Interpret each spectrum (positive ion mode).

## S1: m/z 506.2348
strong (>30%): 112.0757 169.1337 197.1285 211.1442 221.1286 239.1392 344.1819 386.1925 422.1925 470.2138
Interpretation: C21H36N3O11+; most likely C21H35N3O11 as [M+H]+. No structure assigned. RT = 1.8 min.
Fragment ions: m/z 470.2138 C21H32N3O9+ (2 H2O lost); m/z 422.1925 C20H28N3O7+ (CH8O4 lost); m/z 386.1925 C17H28N3O7+; m/z 344.1819 C15H26N3O6+; m/z 239.1392 C12H19N2O3+; m/z 221.1286 C12H17N2O2+; m/z 211.1442 C11H19N2O2+; m/z 197.1285 C10H17N2O2+; m/z 169.1337 C9H17N2O+; m/z 112.0757 C6H10NO+

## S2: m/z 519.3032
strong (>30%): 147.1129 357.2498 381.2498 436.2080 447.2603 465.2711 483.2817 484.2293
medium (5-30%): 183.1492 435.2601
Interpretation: C23H43N4O9+; most likely C23H42N4O9 as [M+H]+. No structure assigned. RT = 1.8 min.
Fragment ions: m/z 483.2817 C23H39N4O7+ (2 H2O lost); m/z 465.2711 C23H37N4O6+ (3 H2O lost); m/z 357.2498 C17H33N4O4+; m/z 183.1492 C10H19N2O+; m/z 147.1129 C6H15N2O2+

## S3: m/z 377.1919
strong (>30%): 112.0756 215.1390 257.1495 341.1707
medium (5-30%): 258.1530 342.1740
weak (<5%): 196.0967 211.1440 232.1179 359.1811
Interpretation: C16H29N2O8+; most likely C16H28N2O8 as [M+H]+. No structure assigned. RT = 1.8 min.
Fragment ions: m/z 359.1811 C16H27N2O7+ (H2O lost); m/z 341.1707 C16H25N2O6+ (2 H2O lost); m/z 257.1495 C12H21N2O4+; m/z 232.1179 C10H18NO5+; m/z 215.1390 C10H19N2O3+; m/z 211.1440 C11H19N2O2+; m/z 196.0967 C10H14NO3+; m/z 112.0756 C6H10NO+

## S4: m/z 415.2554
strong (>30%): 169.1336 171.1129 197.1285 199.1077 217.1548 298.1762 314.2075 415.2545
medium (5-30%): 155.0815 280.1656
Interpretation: C19H35N4O6+; most likely C19H34N4O6 as [M+H]+. No structure assigned. RT = 1.8 min.
Fragment ions: m/z 415.2545 C19H35N4O6+ precursor; m/z 314.2075 C15H28N3O4+; m/z 298.1762 C14H24N3O4+; m/z 280.1656 C14H22N3O3+; m/z 217.1548 C10H21N2O3+; m/z 199.1077 C9H15N2O3+; m/z 197.1285 C10H17N2O2+; m/z 171.1129 C8H15N2O2+; m/z 169.1336 C9H17N2O+; m/z 155.0815 C7H11N2O2+
Structure candidates for C19H34N4O6 [M+H]+, most likely first: CC(C)C(NC(=O)C(NC(=O)C1CCCN1C(=O)C(N)C(C)O)C(C)C)C(=O)O (in silico): 0.18; something else: 0.82

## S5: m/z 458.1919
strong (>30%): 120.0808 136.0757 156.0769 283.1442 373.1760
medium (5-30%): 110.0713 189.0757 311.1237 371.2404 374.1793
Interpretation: C23H28N3O7+; most likely C23H27N3O7 as [M+H]+. No structure assigned. RT = 1.9 min.
Fragment ions: m/z 373.1760 C20H25N2O5+ (C3H3NO2 lost); m/z 311.1237 C14H19N2O6+; m/z 283.1442 C17H19N2O2+; m/z 189.0757 C8H13O5+; m/z 156.0769 C6H10N3O2+; m/z 136.0757 C8H10NO+; m/z 110.0713 C5H8N3+
Structure candidates for C23H27N3O7 [M+H]+, most likely first: Phe-Tyr-Glu, NC(Cc1ccccc1)C(=O)NC(Cc1ccc(O)cc1)C(=O)NC(CCC(=O)O)C(=O)O: 0.47; Tyr-Phe-Glu, NC(Cc1ccc(O)cc1)C(=O)NC(Cc1ccccc1)C(=O)NC(CCC(=O)O)C(=O)O: 0.04; something else: 0.49

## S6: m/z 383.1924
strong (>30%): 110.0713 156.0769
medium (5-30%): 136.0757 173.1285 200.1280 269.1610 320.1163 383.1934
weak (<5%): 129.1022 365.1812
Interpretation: C17H27N4O6+; most likely C17H26N4O6 as [M+H]+. No structure assigned. RT = 1.9 min.
Fragment ions: m/z 383.1934 C17H27N4O6+ precursor; m/z 365.1812 C17H25N4O5+ (H2O lost); m/z 269.1610 C12H21N4O3+; m/z 200.1280 C10H18NO3+; m/z 173.1285 C8H17N2O2+; m/z 156.0769 C6H10N3O2+; m/z 136.0757 C8H10NO+; m/z 110.0713 C5H8N3+
Structure candidates for C17H26N4O6 [M+H]+, most likely first: CC(C)CC(NC(=O)CCCC(=O)O)C(=O)NC(Cc1cnc[nH]1)C(=O)O (in silico): 0.14; something else: 0.86

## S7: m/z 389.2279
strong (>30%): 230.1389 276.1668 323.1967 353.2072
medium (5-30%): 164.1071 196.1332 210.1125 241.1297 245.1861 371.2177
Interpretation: C18H33N2O7+; most likely C18H32N2O7 as [M+H]+. No structure assigned. RT = 1.9 min.
Fragment ions: m/z 371.2177 C18H31N2O6+ (H2O lost); m/z 353.2072 C18H29N2O5+ (2 H2O lost); m/z 323.1967 C17H27N2O4+ (CH6O3 lost); m/z 245.1861 C12H25N2O3+; m/z 230.1389 C11H20NO4+; m/z 210.1125 C11H16NO3+; m/z 196.1332 C11H18NO2+; m/z 164.1071 C10H14NO+

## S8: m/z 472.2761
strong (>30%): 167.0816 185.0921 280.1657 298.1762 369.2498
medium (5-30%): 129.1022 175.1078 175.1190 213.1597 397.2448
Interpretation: C21H38N5O7+; most likely C21H37N5O7 as [M+H]+. No structure assigned. RT = 1.9 min.
Fragment ions: m/z 397.2448 C19H33N4O5+ (C2H5NO2 lost); m/z 369.2498 C18H33N4O4+; m/z 298.1762 C14H24N3O4+; m/z 280.1657 C14H22N3O3+; m/z 213.1597 C11H21N2O2+; m/z 185.0921 C8H13N2O3+; m/z 175.1190 C6H15N4O2+; m/z 175.1078 C7H15N2O3+; m/z 167.0816 C8H11N2O2+

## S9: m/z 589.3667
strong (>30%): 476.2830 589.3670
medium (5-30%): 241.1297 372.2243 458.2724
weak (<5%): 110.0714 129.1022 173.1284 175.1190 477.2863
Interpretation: C25H49N8O8+; most likely C25H48N8O8 as [M+H]+. No structure assigned. RT = 2.0 min.
Fragment ions: m/z 589.3670 C25H49N8O8+ precursor; m/z 476.2830 C19H38N7O7+; m/z 458.2724 C19H36N7O6+; m/z 372.2243 C16H30N5O5+; m/z 241.1297 C10H17N4O3+; m/z 175.1190 C6H15N4O2+; m/z 173.1284 C8H17N2O2+; m/z 110.0714 C5H8N3+

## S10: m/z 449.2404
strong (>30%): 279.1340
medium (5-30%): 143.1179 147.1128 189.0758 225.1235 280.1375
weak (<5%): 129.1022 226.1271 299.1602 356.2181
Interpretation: C22H33N4O6+; most likely C22H32N4O6 as [M+H]+. No structure assigned. Class: Polypeptides. RT = 2.0 min.
Fragment ions: m/z 299.1602 C14H23N2O5+; m/z 279.1340 C14H19N2O4+; m/z 225.1235 C11H17N2O3+; m/z 189.0758 C8H13O5+; m/z 147.1128 C6H15N2O2+; m/z 143.1179 C7H15N2O+

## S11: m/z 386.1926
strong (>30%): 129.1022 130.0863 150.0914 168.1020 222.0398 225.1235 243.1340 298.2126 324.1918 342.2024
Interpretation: C17H28N3O7+; most likely C17H27N3O7 as [M+H]+. No structure assigned. RT = 2.0 min.
Fragment ions: m/z 342.2024 C16H28N3O5+ (CO2 lost); m/z 324.1918 C16H26N3O4+ (CH2O3 lost); m/z 298.2126 C15H28N3O3+ (C2O4 lost); m/z 243.1340 C11H19N2O4+; m/z 225.1235 C11H17N2O3+; m/z 168.1020 C9H14NO2+; m/z 150.0914 C9H12NO+; m/z 130.0863 C6H12NO2+

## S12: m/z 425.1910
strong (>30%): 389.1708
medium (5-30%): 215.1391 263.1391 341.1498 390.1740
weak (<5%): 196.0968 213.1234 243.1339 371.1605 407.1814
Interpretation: C20H29N2O8+; most likely C20H28N2O8 as [M+H]+. No structure assigned. Class: Carboxylic acids and derivatives. RT = 2.0 min.
Fragment ions: m/z 389.1708 C20H25N2O6+ (2 H2O lost); m/z 341.1498 C19H21N2O4+ (CH8O4 lost); m/z 263.1391 C14H19N2O3+; m/z 243.1339 C11H19N2O4+; m/z 215.1391 C10H19N2O3+; m/z 213.1234 C10H17N2O3+
Structure candidates for C20H28N2O8 [M+H]+, most likely first: O=C(O)C(Cc1ccccc1)NC(=O)C1CCCN1CC(=O)C(O)C(O)C(O)CO (in silico): 0.07; O=C(O)C(Cc1ccccc1)NC(=O)C1CCCN1CC1(O)OC(CO)C(O)C1O (in silico): 0.06; something else: 0.87

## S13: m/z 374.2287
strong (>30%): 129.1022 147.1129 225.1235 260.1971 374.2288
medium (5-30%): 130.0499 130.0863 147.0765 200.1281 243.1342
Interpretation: C17H32N3O6+; most likely C17H31N3O6 as [M+H]+. No structure assigned. RT = 2.1 min.
Fragment ions: m/z 374.2288 C17H32N3O6+ precursor; m/z 260.1971 C12H26N3O3+; m/z 243.1342 C11H19N2O4+; m/z 225.1235 C11H17N2O3+; m/z 200.1281 C10H18NO3+; m/z 147.1129 C6H15N2O2+; m/z 147.0765 C5H11N2O3+; m/z 130.0863 C6H12NO2+; m/z 130.0499 C5H8NO3+

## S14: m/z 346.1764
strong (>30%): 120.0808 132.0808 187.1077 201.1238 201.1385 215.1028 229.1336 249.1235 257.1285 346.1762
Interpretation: Tentative composition C18H24N3O4+. Another ion of the same compound would help confirm this. RT = 2.1 min.
Fragment ions: m/z 346.1762 C18H24N3O4+ precursor; m/z 257.1285 C15H17N2O2+ (C3H7NO2 lost); m/z 249.1235 C13H17N2O3+ (C5H7NO lost); m/z 229.1336 C14H17N2O+; m/z 215.1028 C9H15N2O4+; m/z 201.1385 C13H17N2+; m/z 201.1238 C9H17N2O3+; m/z 187.1077 C8H15N2O3+; m/z 132.0808 C9H10N+

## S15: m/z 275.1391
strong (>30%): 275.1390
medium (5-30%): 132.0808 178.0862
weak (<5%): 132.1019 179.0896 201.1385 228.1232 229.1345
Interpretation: Composition C15H19N2O3+; not identified further. RT = 2.1 min.
Fragment ions: m/z 275.1390 C15H19N2O3+ precursor; m/z 229.1345 C14H17N2O+ (CH2O2 lost); m/z 201.1385 C13H17N2+ (C2H2O3 lost); m/z 178.0862 C10H12NO2+ (C5H7NO lost); m/z 132.1019 C6H14NO2+; m/z 132.0808 C9H10N+

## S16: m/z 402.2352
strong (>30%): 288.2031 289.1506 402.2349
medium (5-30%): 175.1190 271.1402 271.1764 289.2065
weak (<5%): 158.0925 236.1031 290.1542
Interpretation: Tentative composition C17H32N5O6+. RT = 2.1 min.
Fragment ions: m/z 402.2349 C17H32N5O6+ precursor; m/z 289.1506 C11H21N4O5+; m/z 288.2031 C12H26N5O3+; m/z 271.1764 C12H23N4O3+; m/z 271.1402 C11H19N4O4+; m/z 175.1190 C6H15N4O2+

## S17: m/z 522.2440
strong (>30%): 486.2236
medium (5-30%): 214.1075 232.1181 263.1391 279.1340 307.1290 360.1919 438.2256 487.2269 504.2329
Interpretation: C25H36N3O9+; most likely C25H35N3O9 as [M+H]+. No structure assigned. RT = 2.1 min.
Fragment ions: m/z 504.2329 C25H34N3O8+ (H2O lost); m/z 486.2236 C25H32N3O7+ (2 H2O lost); m/z 360.1919 C19H26N3O4+; m/z 307.1290 C15H19N2O5+; m/z 279.1340 C14H19N2O4+; m/z 263.1391 C14H19N2O3+; m/z 232.1181 C10H18NO5+; m/z 214.1075 C10H16NO4+

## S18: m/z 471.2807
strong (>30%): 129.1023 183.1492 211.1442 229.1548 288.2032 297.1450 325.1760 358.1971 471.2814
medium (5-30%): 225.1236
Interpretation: C22H39N4O7+; most likely C22H38N4O7 as [M+H]+. No structure assigned. RT = 2.2 min.
Fragment ions: m/z 471.2814 C22H39N4O7+ precursor; m/z 358.1971 C16H28N3O6+; m/z 325.1760 C16H25N2O5+; m/z 297.1450 C14H21N2O5+; m/z 229.1548 C11H21N2O3+; m/z 225.1236 C11H17N2O3+; m/z 211.1442 C11H19N2O2+; m/z 183.1492 C10H19N2O+

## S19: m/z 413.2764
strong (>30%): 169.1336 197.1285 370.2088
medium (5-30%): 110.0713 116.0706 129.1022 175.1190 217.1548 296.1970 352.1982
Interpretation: C20H37N4O5+; most likely C20H36N4O5 as [M+H]+. No structure assigned. RT = 2.2 min.
Fragment ions: m/z 352.1982 C18H28N2O5+•; m/z 296.1970 C15H26N3O3+; m/z 217.1548 C10H21N2O3+; m/z 197.1285 C10H17N2O2+; m/z 175.1190 C6H15N4O2+; m/z 169.1336 C9H17N2O+; m/z 116.0706 C5H10NO2+; m/z 110.0713 C5H8N3+

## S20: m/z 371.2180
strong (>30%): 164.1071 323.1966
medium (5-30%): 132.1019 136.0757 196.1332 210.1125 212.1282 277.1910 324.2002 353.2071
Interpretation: Tentative composition C18H31N2O6+. RT = 2.2 min.
Fragment ions: m/z 353.2071 C18H29N2O5+ (H2O lost); m/z 323.1966 C17H27N2O4+ (CH4O2 lost); m/z 277.1910 C16H25N2O2+ (C2H6O4 lost); m/z 212.1282 C11H18NO3+; m/z 210.1125 C11H16NO3+; m/z 196.1332 C11H18NO2+; m/z 164.1071 C10H14NO+; m/z 136.0757 C8H10NO+; m/z 132.1019 C6H14NO2+

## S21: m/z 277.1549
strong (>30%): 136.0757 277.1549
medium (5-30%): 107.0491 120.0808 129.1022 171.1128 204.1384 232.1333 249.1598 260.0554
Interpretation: Composition C15H21N2O3+; not identified further. Class: Carboxylic acids and derivatives. RT = 2.2 min.
Fragment ions: m/z 277.1549 C15H21N2O3+ precursor; m/z 249.1598 C14H21N2O2+ (CO lost); m/z 232.1333 C14H18NO2+ (CH3NO lost); m/z 204.1384 C13H18NO+ (C2H3NO2 lost); m/z 171.1128 C8H15N2O2+; m/z 136.0757 C8H10NO+; m/z 107.0491 C7H7O+

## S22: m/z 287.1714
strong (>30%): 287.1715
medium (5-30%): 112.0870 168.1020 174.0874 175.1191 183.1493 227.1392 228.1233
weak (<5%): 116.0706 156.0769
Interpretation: C12H23N4O4+; most likely C12H22N4O4 as [M+H]+. No structure assigned. Class: Carboxylic acids and derivatives. RT = 2.2 min.
Fragment ions: m/z 287.1715 C12H23N4O4+ precursor; m/z 228.1233 C11H18NO4+ (CH5N3 lost); m/z 227.1392 C11H19N2O3+ (CH4N2O lost); m/z 183.1493 C10H19N2O+; m/z 175.1191 C6H15N4O2+; m/z 174.0874 C6H12N3O3+; m/z 168.1020 C9H14NO2+; m/z 156.0769 C6H10N3O2+; m/z 116.0706 C5H10NO2+; m/z 112.0870 C5H10N3+

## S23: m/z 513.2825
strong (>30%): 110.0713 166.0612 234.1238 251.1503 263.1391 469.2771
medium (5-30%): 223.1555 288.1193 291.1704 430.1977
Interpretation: C26H37N6O5+; most likely C26H36N6O5 as [M+H]+. No structure assigned. Class: Polypeptides. RT = 2.3 min.
Fragment ions: m/z 430.1977 C20H26N6O5+•; m/z 291.1704 C16H23N2O3+; m/z 263.1391 C14H19N2O3+; m/z 251.1503 C12H19N4O2+; m/z 234.1238 C12H16N3O2+; m/z 223.1555 C11H19N4O+; m/z 166.0612 C7H8N3O2+; m/z 110.0713 C5H8N3+
Structure candidates for C26H36N6O5 [M+H]+, most likely first: Angiotensin I/II (5-8), CCC(C)C(N)C(=O)NC(Cc1cnc[nH]1)C(=O)N1CCCC1C(=O)NC(Cc1ccccc1)C(=O)O: 0.11; CC(C)CC(N)C(=O)NC(Cc1cnc[nH]1)C(=O)N1CCCC1C(=O)NC(Cc1ccccc1)C(=O)O (in silico): 0.03; something else: 0.86

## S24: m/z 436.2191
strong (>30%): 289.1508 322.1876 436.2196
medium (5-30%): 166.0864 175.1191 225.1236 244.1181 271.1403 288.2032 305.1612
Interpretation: C20H30N5O6+; most likely C20H29N5O6 as [M+H]+. No structure assigned. RT = 2.3 min.
Fragment ions: m/z 436.2196 C20H30N5O6+ precursor; m/z 322.1876 C15H24N5O3+; m/z 305.1612 C15H21N4O3+; m/z 289.1508 C11H21N4O5+; m/z 288.2032 C12H26N5O3+; m/z 271.1403 C11H19N4O4+; m/z 244.1181 C11H18NO5+; m/z 225.1236 C11H17N2O3+; m/z 175.1191 C6H15N4O2+; m/z 166.0864 C9H12NO2+

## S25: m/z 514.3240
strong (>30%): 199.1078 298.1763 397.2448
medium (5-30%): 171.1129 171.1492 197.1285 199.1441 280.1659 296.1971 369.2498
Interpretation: C24H44N5O7+; most likely C24H43N5O7 as [M+H]+. No structure assigned. RT = 2.4 min.
Fragment ions: m/z 397.2448 C19H33N4O5+; m/z 369.2498 C18H33N4O4+; m/z 298.1763 C14H24N3O4+; m/z 296.1971 C15H26N3O3+; m/z 280.1659 C14H22N3O3+; m/z 199.1441 C10H19N2O2+; m/z 199.1078 C9H15N2O3+; m/z 197.1285 C10H17N2O2+; m/z 171.1492 C9H19N2O+; m/z 171.1129 C8H15N2O2+
Structure candidates for C24H43N5O7 [M+H]+, most likely first: CC(C)C(NC(=O)C(NC(=O)C(NC(=O)C1CCCN1C(=O)C(N)C(C)O)C(C)C)C(C)C)C(=O)O (in silico): 0.11; something else: 0.89

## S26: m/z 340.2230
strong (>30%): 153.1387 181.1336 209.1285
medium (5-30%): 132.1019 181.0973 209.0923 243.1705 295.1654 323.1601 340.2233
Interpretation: C17H30N3O4+; most likely C17H29N3O4 as [M+H]+. No structure assigned. RT = 2.4 min.
Fragment ions: m/z 340.2233 C17H30N3O4+ precursor; m/z 295.1654 C15H23N2O4+ (C2H7N lost); m/z 243.1705 C12H23N2O3+ (C5H7NO lost); m/z 209.1285 C11H17N2O2+; m/z 209.0923 C10H13N2O3+; m/z 181.1336 C10H17N2O+; m/z 181.0973 C9H13N2O2+; m/z 153.1387 C9H17N2+; m/z 132.1019 C6H14NO2+

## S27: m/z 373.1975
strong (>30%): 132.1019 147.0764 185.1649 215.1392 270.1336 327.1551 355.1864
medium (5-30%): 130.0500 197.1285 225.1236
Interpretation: Tentative composition C17H29N2O7+. RT = 2.4 min.
Fragment ions: m/z 355.1864 C17H27N2O6+ (H2O lost); m/z 327.1551 C15H23N2O6+ (C2H6O lost); m/z 270.1336 C13H20NO5+; m/z 225.1236 C11H17N2O3+; m/z 215.1392 C10H19N2O3+; m/z 197.1285 C10H17N2O2+; m/z 185.1649 C10H21N2O+; m/z 147.0764 C5H11N2O3+; m/z 132.1019 C6H14NO2+; m/z 130.0500 C5H8NO3+

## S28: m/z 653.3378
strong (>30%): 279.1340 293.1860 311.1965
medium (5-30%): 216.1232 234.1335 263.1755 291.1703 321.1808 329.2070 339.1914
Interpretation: C31H49N4O11+; most likely C31H48N4O11 as [M+H]+. No structure assigned. RT = 2.4 min.
Fragment ions: m/z 339.1914 C17H27N2O5+; m/z 329.2070 C16H29N2O5+; m/z 321.1808 C17H25N2O4+; m/z 311.1965 C16H27N2O4+; m/z 293.1860 C16H25N2O3+; m/z 291.1703 C16H23N2O3+; m/z 279.1340 C14H19N2O4+; m/z 263.1755 C15H23N2O2+; m/z 234.1335 C10H20NO5+; m/z 216.1232 C10H18NO4+

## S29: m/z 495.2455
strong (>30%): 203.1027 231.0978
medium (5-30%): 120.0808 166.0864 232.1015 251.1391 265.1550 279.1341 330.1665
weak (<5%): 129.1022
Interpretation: C23H35N4O8+; most likely C23H34N4O8 as [M+H]+. No structure assigned. RT = 2.5 min.
Fragment ions: m/z 330.1665 C14H24N3O6+; m/z 279.1341 C14H19N2O4+; m/z 265.1550 C14H21N2O3+; m/z 251.1391 C13H19N2O3+; m/z 231.0978 C9H15N2O5+; m/z 203.1027 C8H15N2O4+; m/z 166.0864 C9H12NO2+
Structure candidates for C23H34N4O8 [M+H]+, most likely first: CC(C)C(NC(=O)C(CCC(=O)O)NC(=O)C(N)C(C)O)C(=O)NC(Cc1ccccc1)C(=O)O (in silico): 0.17; something else: 0.83

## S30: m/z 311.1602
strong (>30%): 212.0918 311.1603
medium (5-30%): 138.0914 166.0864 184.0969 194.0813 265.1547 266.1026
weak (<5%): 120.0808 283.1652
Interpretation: Composition C15H23N2O5+; not identified further. RT = 2.5 min.
Fragment ions: m/z 311.1603 C15H23N2O5+ precursor; m/z 283.1652 C14H23N2O4+ (CO lost); m/z 266.1026 C13H16NO5+ (C2H7N lost); m/z 265.1547 C14H21N2O3+ (CH2O2 lost); m/z 212.0918 C10H14NO4+ (C5H9NO lost); m/z 194.0813 C10H12NO3+; m/z 184.0969 C9H14NO3+; m/z 166.0864 C9H12NO2+; m/z 138.0914 C8H12NO+

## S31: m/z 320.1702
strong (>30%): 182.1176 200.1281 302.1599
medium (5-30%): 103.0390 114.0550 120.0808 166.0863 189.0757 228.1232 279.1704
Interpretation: C14H26NO7+; most likely C14H25NO7 as [M+H]+. No structure assigned. Class: Carboxylic acids and derivatives. RT = 2.5 min.
Fragment ions: m/z 302.1599 C14H24NO6+ (H2O lost); m/z 228.1232 C11H18NO4+ (C3H8O3 lost); m/z 200.1281 C10H18NO3+; m/z 189.0757 C8H13O5+; m/z 182.1176 C10H16NO2+; m/z 166.0863 C9H12NO2+; m/z 114.0550 C5H8NO2+; m/z 103.0390 C4H7O3+

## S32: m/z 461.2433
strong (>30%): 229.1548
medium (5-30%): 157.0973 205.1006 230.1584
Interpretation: Composition C20H37N4O6S+; not identified further. Class: Carboxylic acids and derivatives. RT = 2.5 min.
Fragment ions: m/z 229.1548 C11H21N2O3+; m/z 157.0973 C7H13N2O2+

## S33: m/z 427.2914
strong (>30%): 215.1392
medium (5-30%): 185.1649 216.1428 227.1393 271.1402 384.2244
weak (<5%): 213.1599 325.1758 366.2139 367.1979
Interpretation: C21H39N4O5+; most likely C21H38N4O5 as [M+H]+. No structure assigned. Class: Polypeptides. RT = 2.6 min.
Fragment ions: m/z 271.1402 C11H19N4O4+; m/z 227.1393 C11H19N2O3+; m/z 215.1392 C10H19N2O3+; m/z 185.1649 C10H21N2O+

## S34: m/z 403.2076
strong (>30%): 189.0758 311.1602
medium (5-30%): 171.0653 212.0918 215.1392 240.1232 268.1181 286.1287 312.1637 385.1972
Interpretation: C18H31N2O8+; most likely C18H30N2O8 as [M+H]+. No structure assigned. RT = 2.6 min.
Fragment ions: m/z 385.1972 C18H29N2O7+ (H2O lost); m/z 311.1602 C15H23N2O5+ (C3H8O3 lost); m/z 286.1287 C13H20NO6+; m/z 268.1181 C13H18NO5+; m/z 240.1232 C12H18NO4+; m/z 215.1392 C10H19N2O3+; m/z 212.0918 C10H14NO4+; m/z 189.0758 C8H13O5+; m/z 171.0653 C8H11O4+

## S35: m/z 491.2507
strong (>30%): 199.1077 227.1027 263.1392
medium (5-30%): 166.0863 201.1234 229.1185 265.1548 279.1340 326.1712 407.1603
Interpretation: C24H35N4O7+; most likely C24H34N4O7 as [M+H]+. No structure assigned. RT = 2.6 min.
Fragment ions: m/z 326.1712 C15H24N3O5+; m/z 279.1340 C14H19N2O4+; m/z 265.1548 C14H21N2O3+; m/z 263.1392 C14H19N2O3+; m/z 229.1185 C10H17N2O4+; m/z 227.1027 C10H15N2O4+; m/z 201.1234 C9H17N2O3+; m/z 199.1077 C9H15N2O3+; m/z 166.0863 C9H12NO2+
Structure candidates for C24H34N4O7 [M+H]+, most likely first: CC(C)C(NC(=O)C(CCC(=O)O)NC(=O)C1CCCN1)C(=O)NC(Cc1ccccc1)C(=O)O (in silico): 0.13; something else: 0.87

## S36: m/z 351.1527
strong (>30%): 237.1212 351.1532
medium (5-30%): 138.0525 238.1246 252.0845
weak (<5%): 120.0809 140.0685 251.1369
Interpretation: C15H24N2NaO6+; most likely C15H24N2O6 as [M+Na]+. No structure assigned. RT = 2.6 min.
Fragment ions: m/z 351.1532 C15H24N2NaO6+ precursor; m/z 252.0845 C10H15NNaO5+ (C5H9NO lost); m/z 237.1212 C10H18N2NaO3+; m/z 138.0525 C5H9NNaO2+

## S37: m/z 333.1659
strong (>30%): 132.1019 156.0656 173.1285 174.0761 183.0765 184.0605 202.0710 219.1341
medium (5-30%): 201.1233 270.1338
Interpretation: C14H25N2O7+; most likely C14H24N2O7 as [M+H]+. No structure assigned. Class: Carboxylic acids and derivatives. RT = 2.7 min.
Fragment ions: m/z 270.1338 C13H20NO5+ (CH5NO2 lost); m/z 219.1341 C9H19N2O4+; m/z 202.0710 C8H12NO5+; m/z 201.1233 C9H17N2O3+; m/z 184.0605 C8H10NO4+; m/z 183.0765 C8H11N2O3+; m/z 174.0761 C7H12NO4+; m/z 173.1285 C8H17N2O2+; m/z 156.0656 C7H10NO3+; m/z 132.1019 C6H14NO2+

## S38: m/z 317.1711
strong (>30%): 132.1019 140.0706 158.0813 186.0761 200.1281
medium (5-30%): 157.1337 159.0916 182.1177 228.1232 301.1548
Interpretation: C14H25N2O6+; most likely C14H24N2O6 as [M+H]+. No structure assigned. Class: Carboxylic acids and derivatives. RT = 2.7 min.
Fragment ions: m/z 228.1232 C11H18NO4+ (C3H7NO2 lost); m/z 200.1281 C10H18NO3+; m/z 186.0761 C8H12NO4+; m/z 182.1177 C10H16NO2+; m/z 159.0916 C10H11N2+; m/z 158.0813 C7H12NO3+; m/z 157.1337 C8H17N2O+; m/z 140.0706 C7H10NO2+; m/z 132.1019 C6H14NO2+

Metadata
Sample origin: Filimonas sp. YR581
MS platform: Q Exactive
Sample: strain: Filimonas sp. YR581; material: culture supernatant; method: C18 reverse phase, positive mode, Q Exactive; extract: methanol-water (1:1); medium: R2A
Title: Populus trees 153 microbial isolates
Tags: Populus tree, Plant-microbiome
Repository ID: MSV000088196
